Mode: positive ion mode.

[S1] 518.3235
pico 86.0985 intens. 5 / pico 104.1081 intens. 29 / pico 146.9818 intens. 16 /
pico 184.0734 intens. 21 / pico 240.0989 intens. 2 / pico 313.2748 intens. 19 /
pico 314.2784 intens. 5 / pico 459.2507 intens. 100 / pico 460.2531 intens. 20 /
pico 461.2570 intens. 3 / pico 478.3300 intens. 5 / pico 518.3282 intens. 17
[M+Na]+ of C24H50NO7P. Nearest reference: LPC 16:0; the fit is partial. The spectrum gives chain length, not branching or attachment site. RT 7.0 min.
Assigned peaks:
104.1081 = C5H14NO+
146.9818 = C2H5NaO4P+
313.2748 = C19H37O3+
459.2507 = C21H41NaO7P+ (C3H9N lost)
518.3282 = precursor

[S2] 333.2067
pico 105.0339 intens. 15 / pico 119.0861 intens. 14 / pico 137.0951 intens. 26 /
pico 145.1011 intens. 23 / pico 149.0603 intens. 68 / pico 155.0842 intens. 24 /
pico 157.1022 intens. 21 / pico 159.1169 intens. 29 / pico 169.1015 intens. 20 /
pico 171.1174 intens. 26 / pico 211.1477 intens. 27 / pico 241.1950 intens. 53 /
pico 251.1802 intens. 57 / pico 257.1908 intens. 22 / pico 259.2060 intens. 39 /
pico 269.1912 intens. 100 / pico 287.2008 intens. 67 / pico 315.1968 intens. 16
C20H29O4+; most likely C20H28O4 as [M+H]+. No structure assigned. (p = 0.87). RT 4.1 min.
Assigned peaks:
105.0339 = C7H5O+
119.0861 = C9H11+
145.1011 = C11H13+
149.0603 = C9H9O2+
157.1022 = C12H13+
159.1169 = C12H15+
169.1015 = C13H13+
171.1174 = C13H15+
211.1477 = C16H19+
241.1950 = C18H25+ (C2H4O4 lost)
251.1802 = C19H23+ (CH6O4 lost)
257.1908 = C18H25O+ (C2H4O3 lost)
259.2060 = C18H27O+ (C2H2O3 lost)
269.1912 = C19H25O+ (CH2O2 + H2O lost)
287.2008 = C19H27O2+ (CH2O2 lost)
315.1968 = C20H27O3+ (H2O lost)

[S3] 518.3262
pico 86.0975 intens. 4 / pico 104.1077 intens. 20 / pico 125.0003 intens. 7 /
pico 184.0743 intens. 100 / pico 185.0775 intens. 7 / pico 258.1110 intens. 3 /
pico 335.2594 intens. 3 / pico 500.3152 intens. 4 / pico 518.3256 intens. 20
Level 3: LPC 18:3 | C26H48NO7P | [M+H]+. RT 6.5 min.
Assigned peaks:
104.1077 = C5H14NO+
125.0003 = C2H6O4P+
184.0743 = C5H15NO4P+
500.3152 = C26H47NO6P+ (H2O lost)
518.3256 = precursor

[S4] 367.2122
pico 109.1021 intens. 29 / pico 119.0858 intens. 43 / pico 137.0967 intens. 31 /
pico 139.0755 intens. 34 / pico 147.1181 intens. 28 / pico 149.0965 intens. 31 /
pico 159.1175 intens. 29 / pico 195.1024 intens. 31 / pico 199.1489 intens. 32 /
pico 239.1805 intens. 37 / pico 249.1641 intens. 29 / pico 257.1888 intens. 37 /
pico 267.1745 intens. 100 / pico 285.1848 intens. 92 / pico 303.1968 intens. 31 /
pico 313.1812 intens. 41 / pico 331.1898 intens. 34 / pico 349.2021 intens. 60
Composition C20H31O6+; not identified further. (p = 1.00). RT 3.9 min.
Assigned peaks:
109.1021 = C8H13+
119.0858 = C9H11+
137.0967 = C9H13O+
139.0755 = C8H11O2+
147.1181 = C11H15+
149.0965 = C10H13O+
159.1175 = C12H15+
195.1024 = C11H15O3+
199.1489 = C15H19+
239.1805 = C18H23+
249.1641 = C19H21+
267.1745 = C19H23O+
285.1848 = C19H25O2+ (CH6O4 lost)
303.1968 = C19H27O3+ (CH2O2 + H2O lost)
313.1812 = C20H25O3+ (3 H2O lost)
331.1898 = C20H27O4+ (2 H2O lost)
349.2021 = C20H29O5+ (H2O lost)

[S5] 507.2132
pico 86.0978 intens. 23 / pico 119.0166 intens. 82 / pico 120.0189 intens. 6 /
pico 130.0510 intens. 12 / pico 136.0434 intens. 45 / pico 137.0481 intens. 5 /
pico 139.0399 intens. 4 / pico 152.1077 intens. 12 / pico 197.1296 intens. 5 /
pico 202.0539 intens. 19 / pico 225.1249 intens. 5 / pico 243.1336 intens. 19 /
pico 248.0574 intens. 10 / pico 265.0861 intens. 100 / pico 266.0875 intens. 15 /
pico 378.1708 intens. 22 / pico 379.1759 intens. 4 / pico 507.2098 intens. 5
C20H35N4O9S+; most likely C20H34N4O9S as [M+H]+. No structure assigned. Likely class: Carboxylic acids and derivatives. (p = 0.98). RT 3.1 min.
Assigned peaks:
119.0166 = C4H7O2S+
130.0510 = C5H8NO3+
136.0434 = C4H10NO2S+
139.0399 = C7H7O3+
152.1077 = C9H14NO+
197.1296 = C10H17N2O2+
202.0539 = C8H12NO3S+
225.1249 = C11H17N2O3+
243.1336 = C11H19N2O4+
378.1708 = C15H28N3O6S+
507.2098 = precursor
Ranked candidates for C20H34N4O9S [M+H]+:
CSCC(NC(=O)CCC(NC(=O)C(CC(C)C)NC(=O)CCC(N)C(=O)O)C(=O)O)C(=O)O (in silico), p=18%
none of these, p=82%

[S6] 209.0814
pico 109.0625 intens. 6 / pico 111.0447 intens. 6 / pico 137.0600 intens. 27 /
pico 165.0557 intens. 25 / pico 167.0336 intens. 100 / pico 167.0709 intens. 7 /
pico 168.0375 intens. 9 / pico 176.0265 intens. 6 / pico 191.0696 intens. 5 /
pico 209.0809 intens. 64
Composition C11H13O4+; not identified further. (p = 1.00). RT 3.9 min.
Assigned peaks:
111.0447 = C6H7O2+ (C5H6O2 lost)
137.0600 = C8H9O2+ (C3H4O2 lost)
165.0557 = C9H9O3+ (C2H4O lost)
167.0336 = C8H7O4+ (C3H6 lost)
167.0709 = C9H11O3+ (C2H2O lost)
191.0696 = C11H11O3+ (H2O lost)
209.0809 = precursor

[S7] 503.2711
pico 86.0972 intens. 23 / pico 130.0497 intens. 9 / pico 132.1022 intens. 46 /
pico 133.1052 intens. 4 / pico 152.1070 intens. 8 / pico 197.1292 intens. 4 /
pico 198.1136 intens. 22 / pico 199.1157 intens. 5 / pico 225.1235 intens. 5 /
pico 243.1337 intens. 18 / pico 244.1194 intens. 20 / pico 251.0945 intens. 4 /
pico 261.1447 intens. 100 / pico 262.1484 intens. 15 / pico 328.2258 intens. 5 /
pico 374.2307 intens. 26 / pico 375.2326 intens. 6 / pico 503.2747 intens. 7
C22H39N4O9+; most likely C22H38N4O9 as [M+H]+. No structure assigned. (p = 0.99). RT 3.8 min.
Assigned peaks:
86.0972 = C5H12N+
130.0497 = C5H8NO3+
132.1022 = C6H14NO2+
152.1070 = C9H14NO+
198.1136 = C10H16NO3+
225.1235 = C11H17N2O3+
243.1337 = C11H19N2O4+
244.1194 = C11H18NO5+
261.1447 = C11H21N2O5+
374.2307 = C17H32N3O6+
503.2747 = precursor
Ranked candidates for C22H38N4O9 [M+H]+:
CC(C)CC(NC(=O)CCC(NC(=O)C(CC(C)C)NC(=O)CCC(N)C(=O)O)C(=O)O)C(=O)O (in silico), p=12%
none of these, p=88%

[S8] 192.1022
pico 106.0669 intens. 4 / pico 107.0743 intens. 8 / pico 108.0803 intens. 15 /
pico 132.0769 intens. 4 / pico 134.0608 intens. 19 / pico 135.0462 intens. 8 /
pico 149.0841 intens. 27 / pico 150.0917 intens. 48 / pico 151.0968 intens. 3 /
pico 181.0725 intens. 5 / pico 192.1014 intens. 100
Composition C11H14NO2+; not identified further. (p = 1.00). RT 2.7 min.
Assigned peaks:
108.0803 = C7H10N+ (C4H4O2 lost)
134.0608 = C8H8NO+ (C3H6O lost)
149.0841 = C9H11NO+•
150.0917 = C9H12NO+ (C2H2O lost)
192.1014 = precursor

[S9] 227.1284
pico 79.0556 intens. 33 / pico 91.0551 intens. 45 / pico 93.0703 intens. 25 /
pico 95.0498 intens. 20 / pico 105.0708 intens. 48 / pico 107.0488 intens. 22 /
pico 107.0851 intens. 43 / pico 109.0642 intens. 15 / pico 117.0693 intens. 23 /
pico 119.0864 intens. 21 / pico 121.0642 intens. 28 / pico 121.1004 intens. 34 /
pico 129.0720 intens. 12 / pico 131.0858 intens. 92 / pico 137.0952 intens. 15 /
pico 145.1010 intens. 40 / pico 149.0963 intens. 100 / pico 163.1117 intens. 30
Neutral formula C12H18O4 ([M+H]+); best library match 12-hydroxyjasmonic acid, SMILES O=C(O)CC1CCC(=O)C1CC=CCCO. RT 3.2 min.
Assigned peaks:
91.0551 = C7H7+
93.0703 = C7H9+
95.0498 = C6H7O+
105.0708 = C8H9+
107.0488 = C7H7O+
107.0851 = C8H11+
109.0642 = C7H9O+
117.0693 = C9H9+
119.0864 = C9H11+
121.0642 = C8H9O+
131.0858 = C10H11+ (C2H8O4 lost)
145.1010 = C11H13+ (CH6O4 lost)
149.0963 = C10H13O+ (C2H6O3 lost)
163.1117 = C11H15O+ (CH2O2 + H2O lost)

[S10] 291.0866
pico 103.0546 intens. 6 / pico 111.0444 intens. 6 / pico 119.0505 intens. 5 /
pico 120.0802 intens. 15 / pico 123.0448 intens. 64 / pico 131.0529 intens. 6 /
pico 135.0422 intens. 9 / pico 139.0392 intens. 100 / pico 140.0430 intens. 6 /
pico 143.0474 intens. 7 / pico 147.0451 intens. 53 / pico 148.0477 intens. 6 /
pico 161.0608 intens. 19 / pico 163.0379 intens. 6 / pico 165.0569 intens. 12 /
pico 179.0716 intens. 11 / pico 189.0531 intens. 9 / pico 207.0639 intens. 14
Putatively epicatechin (C15H14O6, [M+H]+): c1(O)ccc(C2Oc3cc(O)cc(O)c3CC2O)cc1O Alternative with the same formula: 3`,4,4`,5,7-Pentahydroxyflavan (Oc1cc(O)c2c(c1)OC(c1ccc(O)c(O)c1)CC2O). RT 1.6 min.
Assigned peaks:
111.0444 = C6H7O2+
123.0448 = C7H7O2+
139.0392 = C7H7O3+
147.0451 = C9H7O2+
161.0608 = C10H9O2+
179.0716 = C10H11O3+

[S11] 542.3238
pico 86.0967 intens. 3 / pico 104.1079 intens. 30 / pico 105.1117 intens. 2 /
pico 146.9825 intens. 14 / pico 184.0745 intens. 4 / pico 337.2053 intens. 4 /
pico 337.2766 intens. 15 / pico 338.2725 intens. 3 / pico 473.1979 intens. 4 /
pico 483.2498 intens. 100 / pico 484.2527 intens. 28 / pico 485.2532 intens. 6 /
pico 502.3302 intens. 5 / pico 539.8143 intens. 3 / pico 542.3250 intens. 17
C26H50NNaO7P+; most likely C26H50NO7P as [M+Na]+. No structure assigned. Likely class: Glycerophospholipids. (p = 0.99). RT 6.8 min.
Assigned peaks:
104.1079 = C5H14NO+
146.9825 = C2H5NaO4P+
483.2498 = C23H41NaO7P+ (C3H9N lost)
542.3250 = precursor

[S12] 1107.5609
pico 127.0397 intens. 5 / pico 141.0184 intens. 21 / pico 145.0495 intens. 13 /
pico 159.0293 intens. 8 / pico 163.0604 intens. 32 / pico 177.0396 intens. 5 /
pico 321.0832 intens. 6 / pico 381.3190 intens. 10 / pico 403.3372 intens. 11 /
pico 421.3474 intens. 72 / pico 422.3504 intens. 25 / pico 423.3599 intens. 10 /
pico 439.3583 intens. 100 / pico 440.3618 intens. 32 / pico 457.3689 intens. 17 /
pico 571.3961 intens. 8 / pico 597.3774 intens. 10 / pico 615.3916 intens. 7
C53H86O24, [M+H]+: C1(OC2OCC(O)C(OC3OC(CO)C(O)C(O)C3O)C2O)C(O)C(C)(C)CC2C3=CCC4C5(C)CCC(OC6OC(C(=O)O)C(O)C(O)C6OC6OC(CO)C(O)C(O)C6O)C(C)(CO)C5CCC4(C)C3(C)CCC21C or an isomer (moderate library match). RT 4.5 min.
Assigned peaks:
127.0397 = C6H7O3+
141.0184 = C6H5O4+
145.0495 = C6H9O4+
159.0293 = C6H7O5+
163.0604 = C6H11O5+
321.0832 = C12H17O10+
403.3372 = C30H43+
421.3474 = C30H45O+
439.3583 = C30H47O2+
457.3689 = C30H49O3+
615.3916 = C36H55O8+

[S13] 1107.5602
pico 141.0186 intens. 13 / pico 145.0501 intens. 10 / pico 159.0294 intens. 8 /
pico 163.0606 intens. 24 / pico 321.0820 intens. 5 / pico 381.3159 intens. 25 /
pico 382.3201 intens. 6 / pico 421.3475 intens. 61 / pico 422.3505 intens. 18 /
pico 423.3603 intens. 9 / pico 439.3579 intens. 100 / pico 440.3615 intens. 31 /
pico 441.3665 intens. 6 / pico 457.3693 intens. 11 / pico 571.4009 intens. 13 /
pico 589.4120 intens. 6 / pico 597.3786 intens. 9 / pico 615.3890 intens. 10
Level 3: C53H86O24 | [M+H]+ | C(O)C1OC(OC2C(OC3CCC4(C)C(CCC5(C)C4CC=C4C6CC(C)(C)C(O)C(OC7OCC(O)C(OC8OC(CO)C(O)C(O)C8O)C7O)C6(C)CCC45C)C3(C)CO)OC(C(=O)O)C(O)C2O)C(O)C(O)C1O or isomer. RT 4.8 min.
Assigned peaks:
141.0186 = C6H5O4+
145.0501 = C6H9O4+
159.0294 = C6H7O5+
163.0606 = C6H11O5+
321.0820 = C12H17O10+
381.3159 = C27H41O+
421.3475 = C30H45O+
439.3579 = C30H47O2+
457.3693 = C30H49O3+
615.3890 = C36H55O8+

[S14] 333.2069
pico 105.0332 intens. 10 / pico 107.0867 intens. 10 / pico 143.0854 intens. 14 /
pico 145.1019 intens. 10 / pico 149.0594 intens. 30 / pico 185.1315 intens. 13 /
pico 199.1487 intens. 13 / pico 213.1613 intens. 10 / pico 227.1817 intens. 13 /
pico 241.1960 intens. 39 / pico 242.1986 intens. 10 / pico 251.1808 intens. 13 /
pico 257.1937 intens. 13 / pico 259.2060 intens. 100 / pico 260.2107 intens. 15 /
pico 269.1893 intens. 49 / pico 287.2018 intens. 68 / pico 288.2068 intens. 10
C20H29O4+; most likely C20H28O4 as [M+H]+. No structure assigned. (p = 0.89). RT 4.6 min.
Assigned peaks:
105.0332 = C7H5O+
107.0867 = C8H11+
143.0854 = C11H11+
145.1019 = C11H13+
149.0594 = C9H9O2+
199.1487 = C15H19+
241.1960 = C18H25+ (C2H4O4 lost)
251.1808 = C19H23+ (CH6O4 lost)
259.2060 = C18H27O+ (C2H2O3 lost)
269.1893 = C19H25O+ (CH2O2 + H2O lost)
287.2018 = C19H27O2+ (CH2O2 lost)

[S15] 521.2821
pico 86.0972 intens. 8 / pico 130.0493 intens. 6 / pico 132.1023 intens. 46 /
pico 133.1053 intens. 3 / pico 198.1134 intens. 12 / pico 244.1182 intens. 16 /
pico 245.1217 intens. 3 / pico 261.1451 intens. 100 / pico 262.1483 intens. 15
Composition C22H41N4O10+; not identified further. Likely class: Carboxylic acids and derivatives. (p = 0.99). RT 1.1 min.
Assigned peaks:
86.0972 = C5H12N+
130.0493 = C5H8NO3+
132.1023 = C6H14NO2+
198.1134 = C10H16NO3+
244.1182 = C11H18NO5+
261.1451 = C11H21N2O5+

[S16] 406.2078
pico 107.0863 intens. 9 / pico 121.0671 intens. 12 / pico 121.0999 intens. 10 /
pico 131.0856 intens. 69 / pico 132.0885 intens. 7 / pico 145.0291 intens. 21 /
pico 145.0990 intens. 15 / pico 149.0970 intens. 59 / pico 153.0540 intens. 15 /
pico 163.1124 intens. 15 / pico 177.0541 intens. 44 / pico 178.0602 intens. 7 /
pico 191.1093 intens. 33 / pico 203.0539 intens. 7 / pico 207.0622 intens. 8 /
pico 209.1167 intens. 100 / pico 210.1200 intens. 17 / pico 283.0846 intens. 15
C18H32NO9+; most likely C18H28O9 as [M+NH4]+. No structure assigned. (p = 0.98). RT 2.9 min.
Assigned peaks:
107.0863 = C8H11+
131.0856 = C10H11+
145.0291 = C9H5O2+
149.0970 = C10H13O+
153.0540 = C8H9O3+
163.1124 = C11H15O+
177.0541 = C10H9O3+
209.1167 = C12H17O3+

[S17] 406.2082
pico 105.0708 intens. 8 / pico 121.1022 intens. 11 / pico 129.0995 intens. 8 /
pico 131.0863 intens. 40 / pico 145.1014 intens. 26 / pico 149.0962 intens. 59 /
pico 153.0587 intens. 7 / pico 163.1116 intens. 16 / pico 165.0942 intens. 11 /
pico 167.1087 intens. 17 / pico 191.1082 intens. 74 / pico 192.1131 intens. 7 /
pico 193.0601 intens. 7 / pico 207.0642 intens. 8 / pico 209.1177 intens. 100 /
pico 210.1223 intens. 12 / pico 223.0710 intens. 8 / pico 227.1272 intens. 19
C18H32NO9+; most likely C18H28O9 as [M+NH4]+. No structure assigned. Likely class: Fatty Acyls. (p = 0.94). RT 3.2 min.
Assigned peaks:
105.0708 = C8H9+
121.1022 = C9H13+
131.0863 = C10H11+
145.1014 = C11H13+
149.0962 = C10H13O+
163.1116 = C11H15O+
191.1082 = C12H15O2+
209.1177 = C12H17O3+
227.1272 = C12H19O4+
Ranked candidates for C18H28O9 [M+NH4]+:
CC=CC(CC1C(=O)CCC1CC(=O)O)OC1OC(CO)C(O)C(O)C1O, p=14%
beta-Glucopyranosyl-11-hydroxyjasmonic acid, CC(C=CCC1C(=O)CCC1CC(=O)O)OC1OC(CO)C(O)C(O)C1O, p=14%
O=C(O)CC1CCC(=O)C1CCC=CCOC1OC(CO)C(O)C(O)C1O, p=9%
O=C(O)CC1CCC(=O)C1CC=CCCOC1C(CO)OC(O)C(O)C1O, p=5%
none of these, p=58%

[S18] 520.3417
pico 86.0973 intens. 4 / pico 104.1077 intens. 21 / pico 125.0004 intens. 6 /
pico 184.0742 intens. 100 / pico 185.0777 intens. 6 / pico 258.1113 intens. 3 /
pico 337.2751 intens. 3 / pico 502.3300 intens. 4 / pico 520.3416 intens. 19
Level 3: LPC 18:2 | C26H50NO7P | [M+H]+. RT 6.8 min.
Assigned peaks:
104.1077 = C5H14NO+
125.0004 = C2H6O4P+
184.0742 = C5H15NO4P+
520.3416 = precursor

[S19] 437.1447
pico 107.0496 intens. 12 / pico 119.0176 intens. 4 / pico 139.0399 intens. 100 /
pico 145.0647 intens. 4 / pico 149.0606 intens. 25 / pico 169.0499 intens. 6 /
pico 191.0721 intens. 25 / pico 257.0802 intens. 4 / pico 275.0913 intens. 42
C21H24O10, [M+H]+, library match (level 2). SMILES OCC1OC(Oc2cc(O)c3c(c2)OC(c2ccc(O)cc2)C(O)C3)C(O)C(O)C1O Isomers are not excluded. RT 1.5 min.
Assigned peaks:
107.0496 = C7H7O+
139.0399 = C7H7O3+
145.0647 = C10H9O+
149.0606 = C9H9O2+
169.0499 = C8H9O4+
257.0802 = C15H13O4+
275.0913 = C15H15O5+

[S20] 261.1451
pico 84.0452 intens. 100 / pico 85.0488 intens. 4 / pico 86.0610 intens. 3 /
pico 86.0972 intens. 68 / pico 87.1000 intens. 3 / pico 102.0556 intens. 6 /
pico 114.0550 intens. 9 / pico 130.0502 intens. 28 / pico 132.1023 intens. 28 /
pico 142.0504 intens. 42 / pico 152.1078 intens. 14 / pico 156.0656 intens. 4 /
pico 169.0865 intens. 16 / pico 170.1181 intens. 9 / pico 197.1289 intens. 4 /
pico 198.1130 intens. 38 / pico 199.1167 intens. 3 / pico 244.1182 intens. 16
[M+H]+ of C11H20N2O5: gamma-Glutamylleucine, CC(C)CC(NC(=O)CCC(N)C(=O)O)C(=O)O, or an isomer much like it. (p = 0.91). RT 1.1 min.
Assigned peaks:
84.0452 = C4H6NO+
86.0972 = C5H12N+
102.0556 = C4H8NO2+
114.0550 = C5H8NO2+
130.0502 = C5H8NO3+
132.1023 = C6H14NO2+
142.0504 = C6H8NO3+
152.1078 = C9H14NO+
156.0656 = C7H10NO3+
169.0865 = C9H13O3+ (C2H8N2O2 lost)
170.1181 = C9H16NO2+ (C2H5NO3 lost)
198.1130 = C10H16NO3+ (CH5NO2 lost)
244.1182 = C11H18NO5+ (NH3 lost)
Ranked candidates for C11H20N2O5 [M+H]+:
gamma-Glutamylleucine, CC(C)CC(NC(=O)CCC(N)C(=O)O)C(=O)O, p=48%
gamma-Glu-Ile, CCC(C)C(NC(=O)CCC(N)C(=O)O)C(=O)O, p=5%
CC(C)CC(NC(CCC(N)=O)C(=O)O)C(=O)O, p=4%
Glu-Leu, CC(C)CC(NC(=O)C(N)CCC(=O)O)C(=O)O, p=3%
none of these, p=40%

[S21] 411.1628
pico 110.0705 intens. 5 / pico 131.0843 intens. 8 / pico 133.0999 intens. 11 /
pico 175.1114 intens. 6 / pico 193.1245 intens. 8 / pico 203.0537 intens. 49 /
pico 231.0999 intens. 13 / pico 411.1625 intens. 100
C18H28NaO9+; most likely C18H28O9 as [M+Na]+. No structure assigned. (p = 0.91). RT 3.1 min.
Assigned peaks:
175.1114 = C12H15O+
203.0537 = C6H12NaO6+
231.0999 = C12H16NaO3+
411.1625 = precursor

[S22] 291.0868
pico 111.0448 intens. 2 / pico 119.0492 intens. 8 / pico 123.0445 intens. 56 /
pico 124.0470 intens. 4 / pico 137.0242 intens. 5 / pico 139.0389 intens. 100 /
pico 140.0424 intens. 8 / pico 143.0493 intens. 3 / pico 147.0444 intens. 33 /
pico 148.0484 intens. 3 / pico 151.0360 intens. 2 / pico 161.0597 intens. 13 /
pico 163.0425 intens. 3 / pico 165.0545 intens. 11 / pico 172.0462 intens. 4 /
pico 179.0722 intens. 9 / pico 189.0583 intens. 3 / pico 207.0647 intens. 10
epicatechin, C15H14O6, [M+H]+, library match (level 2). SMILES Oc1cc(O)c2c(c1)OC(c1ccc(O)c(O)c1)C(O)C2 The isomer 3`,4,4`,5,7-Pentahydroxyflavan (Oc1cc(O)c2c(c1)OC(c1ccc(O)c(O)c1)CC2O) fits about as well. RT 1.7 min.
Assigned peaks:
111.0448 = C6H7O2+
119.0492 = C8H7O+
123.0445 = C7H7O2+
137.0242 = C7H5O3+
139.0389 = C7H7O3+
143.0493 = C10H7O+
147.0444 = C9H7O2+
161.0597 = C10H9O2+
165.0545 = C9H9O3+
207.0647 = C11H11O4+ (C4H4O2 lost)

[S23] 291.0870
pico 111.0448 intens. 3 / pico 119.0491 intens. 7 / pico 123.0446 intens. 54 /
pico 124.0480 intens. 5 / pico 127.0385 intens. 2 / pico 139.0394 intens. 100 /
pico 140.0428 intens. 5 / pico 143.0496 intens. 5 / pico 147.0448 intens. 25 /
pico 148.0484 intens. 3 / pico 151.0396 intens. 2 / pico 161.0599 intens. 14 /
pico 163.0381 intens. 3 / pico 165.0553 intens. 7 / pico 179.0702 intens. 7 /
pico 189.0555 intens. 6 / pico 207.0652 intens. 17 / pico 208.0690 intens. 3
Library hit: epicatechin; C15H14O6; [M+H]+; Oc1cc(O)c2c(c1)OC(c1ccc(O)c(O)c1)C(O)C2. The spectrum does not separate it from 3`,4,4`,5,7-Pentahydroxyflavan (Oc1cc(O)c2c(c1)OC(c1ccc(O)c(O)c1)CC2O). RT 3.1 min.
Assigned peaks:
111.0448 = C6H7O2+
119.0491 = C8H7O+
123.0446 = C7H7O2+
127.0385 = C6H7O3+
139.0394 = C7H7O3+
143.0496 = C10H7O+
147.0448 = C9H7O2+
151.0396 = C8H7O3+
161.0599 = C10H9O2+
165.0553 = C9H9O3+
179.0702 = C10H11O3+
189.0555 = C11H9O3+
207.0652 = C11H11O4+ (C4H4O2 lost)

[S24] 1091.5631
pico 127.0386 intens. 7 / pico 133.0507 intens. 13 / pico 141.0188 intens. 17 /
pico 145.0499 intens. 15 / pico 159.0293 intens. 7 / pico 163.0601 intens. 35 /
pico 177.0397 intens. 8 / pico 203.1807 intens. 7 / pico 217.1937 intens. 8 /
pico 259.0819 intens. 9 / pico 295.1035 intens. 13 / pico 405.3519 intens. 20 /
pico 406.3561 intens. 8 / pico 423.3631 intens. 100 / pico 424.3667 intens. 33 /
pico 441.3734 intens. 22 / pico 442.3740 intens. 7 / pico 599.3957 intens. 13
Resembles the [M+H]+ spectrum of a known compound (CC1(C)CCC2(COC3OC(CO)C(O)C(O)C3O)C(O)CC3(C)C(=CCC4C5(C)CCC(OC6OC(COC7OC(COC8OCC(O)C(O)C8O)C(O)C(O)C7O)C(O)C(O)C6O)C(C)(C)C5CCC43C)C2C1, m/z 1077.5840); the precursor differs by +O -H2. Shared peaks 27, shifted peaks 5. Ion C53H87O23+, neutral C53H86O23. Reads as CH2 oxidized to a carbonyl. Treat the relationship as a lead only. RT 4.6 min.
Assigned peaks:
127.0386 = C6H7O3+
133.0507 = C5H9O4+
141.0188 = C6H5O4+
145.0499 = C6H9O4+
159.0293 = C6H7O5+
163.0601 = C6H11O5+
177.0397 = C6H9O6+
203.1807 = C15H23+
259.0819 = C11H15O7+
295.1035 = C11H19O9+
405.3519 = C30H45+
423.3631 = C30H47O+
441.3734 = C30H49O2+

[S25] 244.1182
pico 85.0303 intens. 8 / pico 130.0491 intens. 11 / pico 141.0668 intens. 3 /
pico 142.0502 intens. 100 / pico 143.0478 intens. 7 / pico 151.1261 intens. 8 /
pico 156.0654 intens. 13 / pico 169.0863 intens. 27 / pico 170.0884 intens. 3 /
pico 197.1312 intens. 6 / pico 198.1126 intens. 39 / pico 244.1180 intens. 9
C11H18NO5+; most likely C11H17NO5 as [M+H]+. No structure assigned. Likely class: Carboxylic acids and derivatives. (p = 0.98). RT 1.1 min.
Assigned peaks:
142.0502 = C6H8NO3+
156.0654 = C7H10NO3+ (C4H8O2 lost)
169.0863 = C9H13O3+ (C2H5NO2 lost)
198.1126 = C10H16NO3+ (CH2O2 lost)
244.1180 = precursor
Ranked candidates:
CC(C)CC(C(=O)O)N1CC(C(=O)O)CC1=O as [M+H]+, p=33%
CC(C)CC(C(=O)O)N1C(=O)CCC1C(=O)O as [M+H]+ (in silico), p=4%
Leucinopine, CC(C)CC(NC(CCC(=O)O)C(=O)O)C(=O)O as [M+H-H2O]+, p=3%
none of these, p=60%

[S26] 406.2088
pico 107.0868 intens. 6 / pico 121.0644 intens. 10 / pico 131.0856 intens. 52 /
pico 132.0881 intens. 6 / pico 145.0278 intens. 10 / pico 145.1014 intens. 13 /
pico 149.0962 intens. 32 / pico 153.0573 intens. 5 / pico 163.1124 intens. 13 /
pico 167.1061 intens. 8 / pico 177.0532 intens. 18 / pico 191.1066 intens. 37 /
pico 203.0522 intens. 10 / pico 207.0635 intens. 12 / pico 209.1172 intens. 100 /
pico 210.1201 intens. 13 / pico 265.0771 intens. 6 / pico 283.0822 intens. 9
C18H32NO9+; most likely C18H28O9 as [M+NH4]+. No structure assigned. (p = 0.94). RT 2.9 min.
Assigned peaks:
121.0644 = C8H9O+
131.0856 = C10H11+
145.1014 = C11H13+
149.0962 = C10H13O+
163.1124 = C11H15O+
167.1061 = C10H15O2+
191.1066 = C12H15O2+
209.1172 = C12H17O3+
Ranked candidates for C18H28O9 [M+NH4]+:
CC=CC(CC1C(=O)CCC1CC(=O)O)OC1OC(CO)C(O)C(O)C1O, p=14%
beta-Glucopyranosyl-11-hydroxyjasmonic acid, CC(C=CCC1C(=O)CCC1CC(=O)O)OC1OC(CO)C(O)C(O)C1O, p=14%
O=C(O)CC1CCC(=O)C1CCC=CCOC1OC(CO)C(O)C(O)C1O, p=9%
O=C(O)CC1CCC(=O)C1CC=CCCOC1C(CO)OC(O)C(O)C1O, p=5%
none of these, p=58%

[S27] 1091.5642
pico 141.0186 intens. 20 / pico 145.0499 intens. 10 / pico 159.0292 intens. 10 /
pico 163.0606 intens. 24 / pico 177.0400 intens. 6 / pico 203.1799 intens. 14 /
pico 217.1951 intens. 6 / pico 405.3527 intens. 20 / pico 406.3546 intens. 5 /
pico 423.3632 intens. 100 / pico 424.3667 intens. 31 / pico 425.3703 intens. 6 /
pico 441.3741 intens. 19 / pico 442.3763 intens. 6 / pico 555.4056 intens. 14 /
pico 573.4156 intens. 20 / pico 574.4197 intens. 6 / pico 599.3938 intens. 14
C53H87O23+; most likely C53H86O23 as [M+H]+. No structure assigned. (p = 0.98). RT 4.9 min.
Assigned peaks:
141.0186 = C6H5O4+
145.0499 = C6H9O4+
159.0292 = C6H7O5+
163.0606 = C6H11O5+
177.0400 = C6H9O6+
203.1799 = C15H23+
217.1951 = C16H25+
405.3527 = C30H45+
423.3632 = C30H47O+
441.3741 = C30H49O2+
Ranked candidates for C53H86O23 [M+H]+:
CC1(C)CC(OC2OCC(O)C(O)C2O)C2(C)CCC3(C)C(=CCC4C5(C)CCC(OC6OC(C(=O)O)C(O)C(O)C6OC6OC(CO)C(O)C(O)C6OC6OC(CO)C(O)C(O)C6O)C(C)(CO)C5CCC43C)C2C1 (in silico), p=9%
CC1(C)CC2C3=CCC4C5(C)CCC(OC6OC(C(=O)O)C(O)C(O)C6OC6OC(CO)C(O)C(O)C6OC6OC(CO)C(O)C(O)C6O)C(C)(CO)C5CCC4(C)C3(C)CCC2(C)CC1OC1OCC(O)C(O)C1O, p=8%
none of these, p=83%

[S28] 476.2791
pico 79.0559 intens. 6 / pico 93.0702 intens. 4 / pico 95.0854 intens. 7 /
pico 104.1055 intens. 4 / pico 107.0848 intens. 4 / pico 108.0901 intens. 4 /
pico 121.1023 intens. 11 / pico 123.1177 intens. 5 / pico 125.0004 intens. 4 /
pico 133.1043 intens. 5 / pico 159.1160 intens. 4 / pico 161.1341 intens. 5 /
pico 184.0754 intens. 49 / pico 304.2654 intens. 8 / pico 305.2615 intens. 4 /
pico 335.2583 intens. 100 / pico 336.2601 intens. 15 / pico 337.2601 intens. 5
Composition C23H43NO7P+; not identified further. Likely class: Glycerophospholipids. (p = 1.00). RT 6.4 min.
Assigned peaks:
93.0702 = C7H9+
95.0854 = C7H11+
107.0848 = C8H11+
121.1023 = C9H13+
123.1177 = C9H15+
125.0004 = C2H6O4P+
184.0754 = C12H10NO+
304.2654 = C20H34NO+
335.2583 = C21H35O3+

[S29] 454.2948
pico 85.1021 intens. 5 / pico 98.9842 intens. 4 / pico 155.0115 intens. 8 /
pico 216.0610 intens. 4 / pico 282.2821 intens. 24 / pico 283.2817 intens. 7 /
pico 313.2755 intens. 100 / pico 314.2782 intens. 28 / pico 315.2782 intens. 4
Fragments are those of a lysophosphatidylethanolamine. Mass fits LPE 16:0, C21H44NO7P, as [M+H]+. RT 7.0 min.
Assigned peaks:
85.1021 = C6H13+
98.9842 = H4O4P+
155.0115 = C3H8O5P+
313.2755 = C19H37O3+

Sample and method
Source given for the study: food metagenome
Mass spectrometer: maXis
Preparation in this study: Standard ethanol extraction; C18 reversed-phase UHPLC; Bruker maXis Impact Q-TOF, positive polarity LC-MS/MS.
Run details: material: bean; extract: ethanol; method: C18 RP-UHPLC, positive mode, maXis Impact
Title: GFOP - Food - Plate12 fruit vegetable
Tags: Global FoodOmics, food, fruit, vegetable, GFOP, metabolome
